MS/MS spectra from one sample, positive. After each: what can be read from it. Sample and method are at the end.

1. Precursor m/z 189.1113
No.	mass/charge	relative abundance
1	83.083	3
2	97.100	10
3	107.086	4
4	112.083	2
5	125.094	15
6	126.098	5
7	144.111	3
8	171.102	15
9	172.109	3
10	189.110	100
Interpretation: Neutral formula C9H16O4 ([M+H]+); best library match Azelaic acid, SMILES O=C(O)CCCCCCCC(=O)O. Shorthand FA 9:1;O2. Retention time: 3.1 min.
Peak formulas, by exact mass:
m/z 97.100 C7H13+ (C2H4O4 lost)
m/z 107.086 C8H11+ (CH6O4 lost)
m/z 171.102 C9H15O3+ (H2O lost)
m/z 189.110 C9H17O4+ precursor

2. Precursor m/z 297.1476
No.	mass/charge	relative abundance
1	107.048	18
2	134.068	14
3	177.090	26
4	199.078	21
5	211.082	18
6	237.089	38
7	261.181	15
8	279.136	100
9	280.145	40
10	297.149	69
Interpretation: The ion is C19H21O3+. Confidence 0.97. Retention time: 3.3 min.
Peak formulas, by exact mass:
m/z 107.048 C7H7O+
m/z 177.090 C11H13O2+
m/z 237.089 C16H13O2+ (C3H8O lost)
m/z 279.136 C19H19O2+ (H2O lost)
Possible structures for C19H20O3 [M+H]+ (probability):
Cryptotanshinone, CC1COC2=C1C(=O)C(=O)c1c2ccc2c1CCCC2(C)C (25%)
1-oxomiltirone, CC(C)C1=Cc2ccc3c(c2C(=O)C1=O)C(=O)CCC3(C)C (7%)
CC1CC2=C(O1)C(=O)c1c(ccc3c1CCCC3(C)C)C2=O (5%)
CC1CC2=C(O1)c1ccc3c(c1C(=O)C2=O)CCCC3(C)C (4%)
Sageone, CC1COC2=C1C(=O)c1ccc3c(c1C2=O)CCCC3(C)C (4%)
not listed (55%)

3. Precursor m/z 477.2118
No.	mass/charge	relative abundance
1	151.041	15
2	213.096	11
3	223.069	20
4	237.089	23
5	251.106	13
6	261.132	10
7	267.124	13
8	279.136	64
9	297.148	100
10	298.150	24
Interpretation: C25H33O9+; most likely C25H32O9 as [M+H]+. No structure assigned. Confidence 0.94. Retention time: 3.3 min.
Peak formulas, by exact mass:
m/z 213.096 C7H17O7+
m/z 237.089 C16H13O2+
m/z 251.106 C17H15O2+
m/z 261.132 C12H21O6+
m/z 267.124 C14H19O5+
m/z 279.136 C19H19O2+
m/z 297.148 C19H21O3+

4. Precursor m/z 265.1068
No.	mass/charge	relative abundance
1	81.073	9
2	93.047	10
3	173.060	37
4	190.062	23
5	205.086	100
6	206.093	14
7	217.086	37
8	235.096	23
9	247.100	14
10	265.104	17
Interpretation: The ion is C14H17O5+. Confidence 0.99. Retention time: 3.6 min.
Peak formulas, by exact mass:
m/z 173.060 C11H9O2+ (C3H8O3 lost)
m/z 205.086 C12H13O3+ (C2H4O2 lost)
m/z 217.086 C13H13O3+ (CH4O2 lost)
m/z 235.096 C13H15O4+ (CH2O lost)
m/z 265.104 C14H17O5+ precursor

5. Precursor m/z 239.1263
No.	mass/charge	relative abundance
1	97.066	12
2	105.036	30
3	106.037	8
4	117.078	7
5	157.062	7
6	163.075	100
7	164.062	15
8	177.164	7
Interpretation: C13H19O4+; most likely C13H18O4 as [M+H]+. No structure assigned. Confidence 0.96. Retention time: 4.0 min.
Peak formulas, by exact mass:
m/z 97.066 C6H9O+
m/z 163.075 C10H11O2+ (C3H8O2 lost)
Possible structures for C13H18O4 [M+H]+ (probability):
1-(2-hydroxypropoxy)propan-2-yl benzoate, CC(O)COCC(C)OC(=O)c1ccccc1 (30%)
3-(3-hydroxypropoxy)propyl benzoate, O=C(OCCCOCCCO)c1ccccc1 (12%)
2-(2-hydroxypropoxy)propyl benzoate, CC(O)COC(C)COC(=O)c1ccccc1 (6%)
1-(1-hydroxypropan-2-yloxy)propan-2-yl benzoate, CC(CO)OCC(C)OC(=O)c1ccccc1 (6%)
2-(1-hydroxypropan-2-yloxy)propyl benzoate, CC(CO)OC(C)COC(=O)c1ccccc1 (3%)
not listed (43%)

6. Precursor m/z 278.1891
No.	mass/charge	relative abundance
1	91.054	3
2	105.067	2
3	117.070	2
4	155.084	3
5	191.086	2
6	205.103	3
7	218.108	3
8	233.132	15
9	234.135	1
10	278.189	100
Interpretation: The ion is C20H24N+. Confidence 1.00. Retention time: 4.1 min.
Peak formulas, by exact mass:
m/z 91.054 C7H7+
m/z 117.070 C9H9+
m/z 191.086 C15H11+ (C5H13N lost)
m/z 233.132 C18H17+ (C2H7N lost)
m/z 278.189 C20H24N+ precursor

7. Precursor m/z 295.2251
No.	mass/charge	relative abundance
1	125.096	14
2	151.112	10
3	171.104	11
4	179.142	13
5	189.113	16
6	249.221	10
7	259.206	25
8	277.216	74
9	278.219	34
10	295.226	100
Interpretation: The ion is C18H31O3+. Confidence 1.00. Retention time: 4.2 min.
Peak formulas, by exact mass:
m/z 125.096 C8H13O+
m/z 151.112 C10H15O+
m/z 179.142 C12H19O+
m/z 249.221 C17H29O+ (CH2O2 lost)
m/z 259.206 C18H27O+ (2 H2O lost)
m/z 277.216 C18H29O2+ (H2O lost)
m/z 295.226 C18H31O3+ precursor

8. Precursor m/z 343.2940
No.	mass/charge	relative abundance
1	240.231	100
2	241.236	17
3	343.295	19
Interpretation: The ion is C19H39N2O3+. Class: Carboxylic acids and derivatives. Confidence 1.00. Retention time: 4.6 min.
Peak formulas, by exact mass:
m/z 240.231 C15H30NO+
m/z 343.295 C19H39N2O3+ precursor

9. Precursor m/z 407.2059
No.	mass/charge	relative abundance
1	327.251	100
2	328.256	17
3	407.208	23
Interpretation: C17H36NaO7S+; most likely C17H36O7S as [M+Na]+. No structure assigned. Confidence 0.94. Retention time: 5.6 min.
Peak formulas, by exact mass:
m/z 327.251 C17H36NaO4+ (SO3 lost)
m/z 407.208 C17H36NaO7S+ precursor
Possible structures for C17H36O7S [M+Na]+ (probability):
2-[2-(2-undecoxyethoxy)ethoxy]ethyl hydrogen sulfate, CCCCCCCCCCCOCCOCCOCCOS(=O)(=O)O (46%)
not listed (54%)

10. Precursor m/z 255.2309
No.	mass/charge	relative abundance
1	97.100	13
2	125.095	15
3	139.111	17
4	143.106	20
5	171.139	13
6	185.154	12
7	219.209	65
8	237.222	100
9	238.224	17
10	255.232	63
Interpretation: The ion is C16H31O2+. Confidence 1.00. Retention time: 6.1 min.
Peak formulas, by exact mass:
m/z 97.100 C7H13+
m/z 125.095 C8H13O+
m/z 139.111 C9H15O+
m/z 143.106 C8H15O2+
m/z 171.139 C10H19O2+ (C6H12 lost)
m/z 185.154 C11H21O2+ (C5H10 lost)
m/z 219.209 C16H27+ (2 H2O lost)
m/z 237.222 C16H29O+ (H2O lost)
m/z 255.232 C16H31O2+ precursor

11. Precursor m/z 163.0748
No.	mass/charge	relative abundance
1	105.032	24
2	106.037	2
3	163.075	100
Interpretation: The ion is C10H11O2+. Confidence 1.00. Retention time: 6.1 min.
Peak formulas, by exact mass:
m/z 105.032 C7H5O+ (C3H6O lost)
m/z 163.075 C10H11O2+ precursor
Possible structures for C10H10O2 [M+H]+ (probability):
Allyl benzoate, C=CCOC(=O)c1ccccc1 (24%)
Benzoylacetone, CC(=O)CC(=O)c1ccccc1 (18%)
cyclopropyl benzoate, O=C(OC1CC1)c1ccccc1 (6%)
2-(oxiran-2-yl)-1-phenylethanone, O=C(CC1CO1)c1ccccc1 (3%)
not listed (49%)

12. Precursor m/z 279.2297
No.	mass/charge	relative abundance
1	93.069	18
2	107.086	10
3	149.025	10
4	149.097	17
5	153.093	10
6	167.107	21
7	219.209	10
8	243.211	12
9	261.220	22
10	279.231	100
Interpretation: The ion is C18H31O2+. Confidence 0.96. Retention time: 6.3 min.
Peak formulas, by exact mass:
m/z 93.069 C7H9+
m/z 107.086 C8H11+
m/z 149.097 C10H13O+
m/z 167.107 C10H15O2+
m/z 219.209 C16H27+ (C2H4O2 lost)
m/z 243.211 C18H27+ (2 H2O lost)
m/z 261.220 C18H29O+ (H2O lost)
m/z 279.231 C18H31O2+ precursor

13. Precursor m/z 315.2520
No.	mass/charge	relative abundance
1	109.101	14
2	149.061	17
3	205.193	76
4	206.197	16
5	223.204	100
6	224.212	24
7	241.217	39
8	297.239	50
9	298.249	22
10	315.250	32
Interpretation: C18H35O4+; most likely C18H34O4 as [M+H]+. No structure assigned. Confidence 0.93. Retention time: 6.5 min.
Peak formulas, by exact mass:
m/z 109.101 C8H13+
m/z 205.193 C15H25+
m/z 223.204 C15H27O+ (C3H8O3 lost)
m/z 241.217 C15H29O2+ (C3H6O2 lost)
m/z 315.250 C18H35O4+ precursor

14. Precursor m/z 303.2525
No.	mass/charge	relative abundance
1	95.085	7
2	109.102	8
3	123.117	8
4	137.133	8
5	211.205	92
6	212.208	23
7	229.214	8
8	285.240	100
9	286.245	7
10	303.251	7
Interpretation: C17H34O4, [M+H]+: MG 14:0 or an isomer (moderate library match). Retention time: 6.6 min.
Peak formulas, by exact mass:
m/z 95.085 C7H11+
m/z 109.102 C8H13+
m/z 123.117 C9H15+
m/z 137.133 C10H17+
m/z 211.205 C14H27O+ (C3H8O3 lost)
m/z 229.214 C14H29O2+ (C3H6O2 lost)
m/z 285.240 C17H33O3+ (H2O lost)
m/z 303.251 C17H35O4+ precursor

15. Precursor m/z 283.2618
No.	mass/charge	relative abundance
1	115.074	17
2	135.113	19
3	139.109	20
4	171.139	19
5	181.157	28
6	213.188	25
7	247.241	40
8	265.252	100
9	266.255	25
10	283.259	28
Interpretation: The ion is C18H35O2+. Confidence 1.00. Retention time: 6.6 min.
Peak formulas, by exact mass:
m/z 115.074 C6H11O2+
m/z 171.139 C10H19O2+
m/z 181.157 C12H21O+
m/z 247.241 C18H31+ (2 H2O lost)
m/z 265.252 C18H33O+ (H2O lost)
m/z 283.259 C18H35O2+ precursor

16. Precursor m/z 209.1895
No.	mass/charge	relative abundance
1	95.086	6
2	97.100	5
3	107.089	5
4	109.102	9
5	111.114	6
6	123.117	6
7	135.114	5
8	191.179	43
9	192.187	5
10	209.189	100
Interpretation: The ion is C14H25O+. Confidence 0.99. Retention time: 6.6 min.
Peak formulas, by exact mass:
m/z 95.086 C7H11+
m/z 109.102 C8H13+
m/z 123.117 C9H15+ (C5H10O lost)
m/z 191.179 C14H23+ (H2O lost)
m/z 209.189 C14H25O+ precursor

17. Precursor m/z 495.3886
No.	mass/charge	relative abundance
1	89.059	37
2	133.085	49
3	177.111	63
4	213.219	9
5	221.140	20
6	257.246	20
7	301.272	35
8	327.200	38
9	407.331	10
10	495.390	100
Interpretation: C26H55O8+; most likely C26H54O8 as [M+H]+. No structure assigned. Class: Organooxygen compounds. Confidence 0.94. Retention time: 6.7 min.
Peak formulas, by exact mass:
m/z 89.059 C4H9O2+
m/z 133.085 C6H13O3+
m/z 177.111 C8H17O4+
m/z 213.219 C14H29O+
m/z 257.246 C16H33O2+
m/z 301.272 C18H37O3+
m/z 327.200 C14H31O8+
m/z 495.390 C26H55O8+ precursor
Possible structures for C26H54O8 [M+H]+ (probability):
Dodecylheptaglycol, CCCCCCCCCCCCOCCOCCOCCOCCOCCOCCOCCO (48%)
not listed (52%)

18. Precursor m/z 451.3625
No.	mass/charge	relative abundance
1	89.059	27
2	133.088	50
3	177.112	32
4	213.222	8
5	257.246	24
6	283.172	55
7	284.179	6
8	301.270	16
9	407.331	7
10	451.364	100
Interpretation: C24H51O7+; most likely C24H50O7 as [M+H]+. No structure assigned. Confidence 0.96. Retention time: 6.7 min.
Peak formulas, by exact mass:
m/z 213.222 C14H29O+
m/z 257.246 C16H33O2+
m/z 283.172 C12H27O7+
m/z 451.364 C24H51O7+ precursor
Possible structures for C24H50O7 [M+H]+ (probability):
Hexaethylene glycol monododecyl ether, CCCCCCCCCCCCOCCOCCOCCOCCOCCOCCO (46%)
not listed (54%)

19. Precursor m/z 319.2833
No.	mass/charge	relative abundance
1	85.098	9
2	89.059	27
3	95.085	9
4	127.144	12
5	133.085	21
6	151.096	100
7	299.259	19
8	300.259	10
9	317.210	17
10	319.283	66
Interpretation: C18H39O4+; most likely C18H38O4 as [M+H]+. No structure assigned. Confidence 0.94. Retention time: 6.7 min.
Peak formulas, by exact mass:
m/z 95.085 C7H11+
m/z 151.096 C6H15O4+
m/z 319.283 C18H39O4+ precursor
Possible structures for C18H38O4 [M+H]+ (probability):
Triethylene Glycol Monododecyl Ether, CCCCCCCCCCCCOCCOCCOCCO (30%)
not listed (70%)

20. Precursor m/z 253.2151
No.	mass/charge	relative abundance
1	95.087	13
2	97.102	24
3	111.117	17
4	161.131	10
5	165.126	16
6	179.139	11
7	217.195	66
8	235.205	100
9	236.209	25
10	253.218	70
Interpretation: The ion is C16H29O2+. Confidence 0.99. Retention time: 6.8 min.
Peak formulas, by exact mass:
m/z 97.102 C7H13+
m/z 111.117 C8H15+
m/z 217.195 C16H25+ (2 H2O lost)
m/z 235.205 C16H27O+ (H2O lost)
m/z 253.218 C16H29O2+ precursor

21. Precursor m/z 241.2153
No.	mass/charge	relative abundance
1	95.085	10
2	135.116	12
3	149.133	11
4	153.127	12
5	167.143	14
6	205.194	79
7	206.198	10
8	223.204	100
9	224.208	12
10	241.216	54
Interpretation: C15H29O2+; most likely C15H28O2 as [M+H]+. No structure assigned. Confidence 0.95. Retention time: 6.9 min.
Peak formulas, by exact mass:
m/z 95.085 C7H11+
m/z 153.127 C10H17O+ (C5H12O lost)
m/z 167.143 C11H19O+ (C4H10O lost)
m/z 205.194 C15H25+ (2 H2O lost)
m/z 223.204 C15H27O+ (H2O lost)
m/z 241.216 C15H29O2+ precursor

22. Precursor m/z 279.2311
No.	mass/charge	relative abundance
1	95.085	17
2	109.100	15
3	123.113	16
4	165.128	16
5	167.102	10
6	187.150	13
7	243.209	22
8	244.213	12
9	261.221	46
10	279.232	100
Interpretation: The ion is C18H31O2+. Confidence 1.00. Retention time: 7.1 min.
Peak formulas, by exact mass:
m/z 95.085 C7H11+
m/z 109.100 C8H13+
m/z 165.128 C11H17O+
m/z 243.209 C18H27+ (2 H2O lost)
m/z 261.221 C18H29O+ (H2O lost)
m/z 279.232 C18H31O2+ precursor

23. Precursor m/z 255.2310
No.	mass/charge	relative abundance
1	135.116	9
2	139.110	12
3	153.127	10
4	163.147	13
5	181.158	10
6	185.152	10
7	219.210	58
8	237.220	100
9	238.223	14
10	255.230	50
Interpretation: The ion is C16H31O2+. Confidence 1.00. Retention time: 7.2 min.
Peak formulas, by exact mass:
m/z 135.116 C10H15+
m/z 139.110 C9H15O+
m/z 153.127 C10H17O+
m/z 181.158 C12H21O+ (C4H10O lost)
m/z 185.152 C11H21O2+ (C5H10 lost)
m/z 219.210 C16H27+ (2 H2O lost)
m/z 237.220 C16H29O+ (H2O lost)
m/z 255.230 C16H31O2+ precursor

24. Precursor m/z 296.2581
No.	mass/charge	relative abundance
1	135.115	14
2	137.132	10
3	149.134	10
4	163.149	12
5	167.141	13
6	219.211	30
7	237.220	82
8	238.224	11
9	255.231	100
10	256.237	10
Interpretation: The ion is C18H34NO2+. This ion alone may not settle the call. Confidence 0.98. Retention time: 7.2 min.
Peak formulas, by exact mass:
m/z 137.132 C10H17+
m/z 163.149 C12H19+
m/z 219.211 C16H27+ (C2H7NO2 lost)
m/z 237.220 C16H29O+ (C2H5NO lost)
m/z 255.231 C16H31O2+ (C2H3N lost)

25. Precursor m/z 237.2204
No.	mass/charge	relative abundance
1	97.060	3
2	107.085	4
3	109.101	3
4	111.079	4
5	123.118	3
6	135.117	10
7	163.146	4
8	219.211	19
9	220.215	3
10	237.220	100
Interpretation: The ion is C16H29O+. Confidence 1.00. Possibly an in-source product of scan 23. Retention time: 7.2 min.
Peak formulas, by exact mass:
m/z 107.085 C8H11+
m/z 109.101 C8H13+
m/z 111.079 C7H11O+
m/z 123.118 C9H15+
m/z 135.117 C10H15+
m/z 219.211 C16H27+ (H2O lost)
m/z 237.220 C16H29O+ precursor

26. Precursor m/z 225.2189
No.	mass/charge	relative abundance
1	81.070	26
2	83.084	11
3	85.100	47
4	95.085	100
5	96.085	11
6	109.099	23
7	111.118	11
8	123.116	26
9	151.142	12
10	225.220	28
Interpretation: The ion is C15H29O+. Confidence 1.00. Retention time: 7.4 min.
Peak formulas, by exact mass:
m/z 81.070 C6H9+
m/z 85.100 C6H13+
m/z 95.085 C7H11+
m/z 123.116 C9H15+
m/z 225.220 C15H29O+ precursor

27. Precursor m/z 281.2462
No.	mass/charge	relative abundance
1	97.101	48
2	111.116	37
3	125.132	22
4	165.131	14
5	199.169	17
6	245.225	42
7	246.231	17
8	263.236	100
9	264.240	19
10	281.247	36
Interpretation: The ion is C18H33O2+. Confidence 1.00. Retention time: 7.4 min.
Peak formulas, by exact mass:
m/z 97.101 C7H13+
m/z 111.116 C8H15+
m/z 125.132 C9H17+
m/z 199.169 C12H23O2+ (C6H10 lost)
m/z 245.225 C18H29+ (2 H2O lost)
m/z 263.236 C18H31O+ (H2O lost)
m/z 281.247 C18H33O2+ precursor

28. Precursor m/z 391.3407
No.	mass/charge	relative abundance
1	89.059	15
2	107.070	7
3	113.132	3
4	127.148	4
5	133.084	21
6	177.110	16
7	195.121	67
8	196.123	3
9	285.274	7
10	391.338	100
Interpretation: C22H47O5+; most likely C22H46O5 as [M+H]+. No structure assigned. Confidence 0.97. Retention time: 7.4 min.
Peak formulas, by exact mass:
m/z 107.070 C4H11O3+
m/z 113.132 C8H17+
m/z 127.148 C9H19+
m/z 195.121 C8H19O5+
m/z 391.338 C22H47O5+ precursor
Possible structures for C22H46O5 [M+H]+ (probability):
2-[2-[2-(2-tetradecoxyethoxy)ethoxy]ethoxy]ethanol, CCCCCCCCCCCCCCOCCOCCOCCOCCO (48%)
not listed (52%)

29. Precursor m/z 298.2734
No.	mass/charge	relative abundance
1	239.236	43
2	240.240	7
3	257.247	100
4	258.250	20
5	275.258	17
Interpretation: The ion is C18H36NO2+. Confidence 0.95. Retention time: 7.7 min.
Peak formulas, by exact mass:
m/z 239.236 C16H31O+ (C2H5NO lost)
m/z 257.247 C16H33O2+ (C2H3N lost)

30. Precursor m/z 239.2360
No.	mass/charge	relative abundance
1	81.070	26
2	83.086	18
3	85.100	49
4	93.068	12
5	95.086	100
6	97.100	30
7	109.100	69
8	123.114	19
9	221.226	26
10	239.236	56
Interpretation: The ion is C16H31O+. Class: Fatty Acyls. Confidence 1.00. Retention time: 7.7 min.
Peak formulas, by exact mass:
m/z 81.070 C6H9+
m/z 83.086 C6H11+
m/z 85.100 C6H13+
m/z 95.086 C7H11+
m/z 97.100 C7H13+
m/z 109.100 C8H13+
m/z 221.226 C16H29+ (H2O lost)
m/z 239.236 C16H31O+ precursor

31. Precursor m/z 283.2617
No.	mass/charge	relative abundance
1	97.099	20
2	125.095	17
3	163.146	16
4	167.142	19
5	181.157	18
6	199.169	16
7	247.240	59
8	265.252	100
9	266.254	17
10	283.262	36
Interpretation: The ion is C18H35O2+. Confidence 1.00. Retention time: 7.8 min.
Peak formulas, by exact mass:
m/z 125.095 C8H13O+
m/z 167.142 C11H19O+
m/z 181.157 C12H21O+
m/z 199.169 C12H23O2+ (C6H12 lost)
m/z 247.240 C18H31+ (2 H2O lost)
m/z 265.252 C18H33O+ (H2O lost)
m/z 283.262 C18H35O2+ precursor

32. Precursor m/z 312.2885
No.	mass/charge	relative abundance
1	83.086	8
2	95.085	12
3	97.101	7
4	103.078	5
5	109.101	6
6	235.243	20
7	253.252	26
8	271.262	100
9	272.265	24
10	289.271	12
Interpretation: The ion is C19H38NO2+. Confidence 0.97. Retention time: 7.9 min.
Peak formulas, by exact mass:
m/z 83.086 C6H11+
m/z 95.085 C7H11+
m/z 97.101 C7H13+
m/z 109.101 C8H13+
m/z 235.243 C17H31+ (C2H7NO2 lost)
m/z 253.252 C17H33O+ (C2H5NO lost)
m/z 271.262 C17H35O2+ (C2H3N lost)

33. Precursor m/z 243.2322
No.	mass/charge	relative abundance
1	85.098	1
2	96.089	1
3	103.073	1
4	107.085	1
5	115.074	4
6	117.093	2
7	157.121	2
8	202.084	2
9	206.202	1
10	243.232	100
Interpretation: C15H31O2+; most likely C15H30O2 as [M+H]+. No structure assigned. Confidence 0.97. Retention time: 8.0 min.
Peak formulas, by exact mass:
m/z 107.085 C8H11+
m/z 115.074 C6H11O2+
m/z 157.121 C9H17O2+ (C6H14 lost)
m/z 243.232 C15H31O2+ precursor
Possible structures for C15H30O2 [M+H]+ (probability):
Methyl tetradecanoate, CCCCCCCCCCCCCC(=O)OC (49%)
Ethyl tridecanoate, CCCCCCCCCCCCC(=O)OCC (6%)
not listed (45%)

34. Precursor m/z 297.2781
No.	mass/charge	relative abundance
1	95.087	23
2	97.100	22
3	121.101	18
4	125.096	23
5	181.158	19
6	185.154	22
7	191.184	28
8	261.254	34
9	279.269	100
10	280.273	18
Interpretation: The ion is C19H37O2+. Confidence 1.00. Retention time: 8.1 min.
Peak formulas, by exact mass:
m/z 97.100 C7H13+
m/z 121.101 C9H13+
m/z 125.096 C8H13O+
m/z 181.158 C12H21O+
m/z 185.154 C11H21O2+
m/z 279.269 C19H35O+ (H2O lost)

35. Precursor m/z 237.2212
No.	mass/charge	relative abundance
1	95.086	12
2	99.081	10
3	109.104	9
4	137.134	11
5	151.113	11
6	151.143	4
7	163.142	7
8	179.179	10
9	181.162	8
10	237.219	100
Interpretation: C16H29O+; most likely C16H28O as [M+H]+. No structure assigned. Confidence 0.95. Retention time: 8.2 min.
Peak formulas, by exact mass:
m/z 95.086 C7H11+
m/z 99.081 C6H11O+
m/z 137.134 C10H17+
m/z 179.179 C13H23+ (C3H6O lost)
m/z 237.219 C16H29O+ precursor
Possible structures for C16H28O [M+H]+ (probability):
Isobornyl cyclohexanol, CC1C2CC(CC2C2CCCC(O)C2)C1(C)C (26%)
3-(1,7,7-trimethyl-2-bicyclo[2.2.1]heptanyl)cyclohexan-1-ol, CC1(C)C2CCC1(C)C(C1CCCC(O)C1)C2 (4%)
4-(1,7,7-trimethyl-2-bicyclo[2.2.1]heptanyl)cyclohexan-1-ol, CC1(C)C2CCC1(C)C(C1CCC(O)CC1)C2 (3%)
not listed (67%)

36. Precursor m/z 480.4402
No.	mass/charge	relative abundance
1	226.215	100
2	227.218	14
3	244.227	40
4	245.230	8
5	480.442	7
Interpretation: The ion is C30H58NO3+. Confidence 0.98. Retention time: 9.3 min.
Peak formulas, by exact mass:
m/z 226.215 C14H28NO+
m/z 244.227 C14H30NO2+
m/z 480.442 C30H58NO3+ precursor

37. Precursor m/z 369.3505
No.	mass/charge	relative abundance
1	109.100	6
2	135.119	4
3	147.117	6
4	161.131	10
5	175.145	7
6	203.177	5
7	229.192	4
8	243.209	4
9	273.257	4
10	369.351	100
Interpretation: The ion is C27H45+. Confidence 0.99. Retention time: 9.7 min.
Peak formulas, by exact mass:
m/z 109.100 C8H13+
m/z 147.117 C11H15+
m/z 161.131 C12H17+
m/z 203.177 C15H23+
m/z 243.209 C18H27+
m/z 273.257 C20H33+ (C7H12 lost)
m/z 369.351 C27H45+ precursor
Possible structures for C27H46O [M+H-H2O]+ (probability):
Cholesterol, CC(C)CCCC(C)C1CCC2C3CC=C4CC(O)CCC4(C)C3CCC12C (10%)
CC(C)CCCC(C)C1C(O)CC2C3CC=C4CCCCC4(C)C3CCC21C (3%)
not listed (87%)

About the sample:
Source: Homo sapiens
Acquired on: maXis
Preparation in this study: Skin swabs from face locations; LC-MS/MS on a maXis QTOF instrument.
This injection: treatment: no cleanser (washout, water only); time: end of washout, week 4; material: facial skin swab
Study: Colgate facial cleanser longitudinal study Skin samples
